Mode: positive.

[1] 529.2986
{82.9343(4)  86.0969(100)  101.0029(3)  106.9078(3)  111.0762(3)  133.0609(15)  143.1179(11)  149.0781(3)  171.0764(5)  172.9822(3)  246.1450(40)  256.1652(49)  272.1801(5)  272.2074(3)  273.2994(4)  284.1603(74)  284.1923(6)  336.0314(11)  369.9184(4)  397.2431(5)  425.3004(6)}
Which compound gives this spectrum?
Ion C23H41N6O8+, likely [M+H]+ of C23H40N6O8; structure open. (p = 0.95). Elutes at 262 s.
Assigned peaks: 397.2431 C19H33N4O5+; 284.1923 C9H26N5O5+; 284.1603 C13H22N3O4+; 256.1652 C12H22N3O3+; 246.1450 C10H20N3O4+; 171.0764 C7H11N2O3+; 143.1179 C7H15N2O+; 133.0609 C4H9N2O3+; 86.0969 C5H12N+

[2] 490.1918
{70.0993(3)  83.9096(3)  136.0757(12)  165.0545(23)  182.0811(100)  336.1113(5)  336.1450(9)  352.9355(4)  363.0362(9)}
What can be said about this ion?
Composition C21H32NO12+; not identified further. (p = 0.96). Elutes at 138 s.
Assigned peaks: 336.1450 C17H22NO6+; 182.0811 C9H12NO3+; 165.0545 C9H9O3+; 136.0757 C8H10NO+

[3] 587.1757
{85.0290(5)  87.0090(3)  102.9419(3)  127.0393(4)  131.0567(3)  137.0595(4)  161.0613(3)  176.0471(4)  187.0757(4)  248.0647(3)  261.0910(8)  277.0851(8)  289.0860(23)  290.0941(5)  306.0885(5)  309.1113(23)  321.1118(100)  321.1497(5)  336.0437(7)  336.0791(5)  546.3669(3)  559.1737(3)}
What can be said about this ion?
Composition C29H31O13+; not identified further. (p = 0.98). Elutes at 304 s.
Assigned peaks: 321.1497 C21H21O3+; 321.1118 C20H17O4+; 309.1113 C19H17O4+; 289.0860 C19H13O3+; 277.0851 C18H13O3+; 261.0910 C18H13O2+; 187.0757 C12H11O2+; 137.0595 C8H9O2+; 127.0393 C6H7O3+; 85.0290 C4H5O2+

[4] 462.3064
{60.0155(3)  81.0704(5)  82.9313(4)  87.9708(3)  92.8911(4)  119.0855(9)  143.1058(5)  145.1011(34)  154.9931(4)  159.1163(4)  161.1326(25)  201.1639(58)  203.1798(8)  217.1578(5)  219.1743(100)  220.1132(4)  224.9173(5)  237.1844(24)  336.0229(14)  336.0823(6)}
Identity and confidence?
Ion C23H44NO8+, likely [M+NH4]+ of C23H40O8; structure open. Likely class: Prenol lipids. (p = 0.90). Elutes at 285 s.
Assigned peaks: 237.1844 C15H25O2+; 220.1132 C16H14N+; 219.1743 C15H23O+; 217.1578 C15H21O+; 203.1798 C15H23+; 201.1639 C15H21+; 161.1326 C12H17+; 159.1163 C12H15+; 145.1011 C11H13+; 143.1058 C8H15O2+; 119.0855 C9H11+; 81.0704 C6H9+

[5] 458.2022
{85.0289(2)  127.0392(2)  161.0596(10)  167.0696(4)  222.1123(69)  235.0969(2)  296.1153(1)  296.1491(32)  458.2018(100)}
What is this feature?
Ion formula probably C21H32NO10+. (p = 0.61). Elutes at 116 s.
Assigned peaks: 458.2018 precursor; 296.1491 C15H22NO5+; 222.1123 C12H16NO3+; 167.0696 C9H11O3+; 161.0596 C10H9O2+

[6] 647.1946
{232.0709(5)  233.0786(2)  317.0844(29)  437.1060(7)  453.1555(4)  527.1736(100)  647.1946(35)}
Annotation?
Ion C29H36NaO15+, likely [M+Na]+ of C29H36O15; structure open. (p = 0.99). Elutes at 306 s.
Assigned peaks: 647.1946 precursor; 527.1736 C22H32NaO13+; 317.0844 C11H18NaO9+

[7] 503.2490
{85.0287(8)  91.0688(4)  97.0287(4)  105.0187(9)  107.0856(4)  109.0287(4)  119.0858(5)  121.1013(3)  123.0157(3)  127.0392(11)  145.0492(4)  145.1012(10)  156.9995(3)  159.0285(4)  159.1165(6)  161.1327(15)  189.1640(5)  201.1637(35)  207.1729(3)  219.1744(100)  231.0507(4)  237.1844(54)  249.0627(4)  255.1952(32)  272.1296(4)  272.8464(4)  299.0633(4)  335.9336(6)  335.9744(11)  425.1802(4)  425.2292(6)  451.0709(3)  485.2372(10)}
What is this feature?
Composition C24H39O11+; not identified further. (p = 0.99). Elutes at 262 s.
Assigned peaks: 485.2372 C24H37O10+; 255.1952 C15H27O3+; 237.1844 C15H25O2+; 231.0507 C9H11O7+; 219.1744 C15H23O+; 201.1637 C15H21+; 189.1640 C14H21+; 161.1327 C12H17+; 159.1165 C12H15+; 159.0285 C6H7O5+; 145.1012 C11H13+; 145.0492 C6H9O4+; 127.0392 C6H7O3+; 119.0858 C9H11+; 109.0287 C6H5O2+; 105.0187 C3H5O4+; 97.0287 C5H5O2+; 85.0287 C4H5O2+

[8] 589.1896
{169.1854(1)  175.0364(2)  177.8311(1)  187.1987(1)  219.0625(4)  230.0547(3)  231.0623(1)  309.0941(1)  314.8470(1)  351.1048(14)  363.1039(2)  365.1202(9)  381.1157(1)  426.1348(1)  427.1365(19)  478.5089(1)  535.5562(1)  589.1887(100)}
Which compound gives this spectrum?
Ion C27H34NaO13+, likely [M+Na]+ of C27H34O13; structure open. Likely class: Lignan glycosides. (p = 0.99). Elutes at 269 s.
Assigned peaks: 589.1887 precursor; 427.1365 C21H24NaO8+; 381.1157 C16H22NaO9+; 365.1202 C16H22NaO8+; 363.1039 C16H20NaO8+; 351.1048 C15H20NaO8+; 309.0941 C13H18NaO7+; 230.0547 C11H11NaO4+•; 219.0625 C10H12NaO4+; 175.0364 C8H8NaO3+

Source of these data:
Organism: Tanacetum parthenium
Instrument: Orbitrap Fusion
Study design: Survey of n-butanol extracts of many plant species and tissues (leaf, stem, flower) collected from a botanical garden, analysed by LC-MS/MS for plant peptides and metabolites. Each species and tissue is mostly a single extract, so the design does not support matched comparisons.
Material: stem
Setting: botanical garden, adult live plants
Project: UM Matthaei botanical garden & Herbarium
Tags: Plant peptides
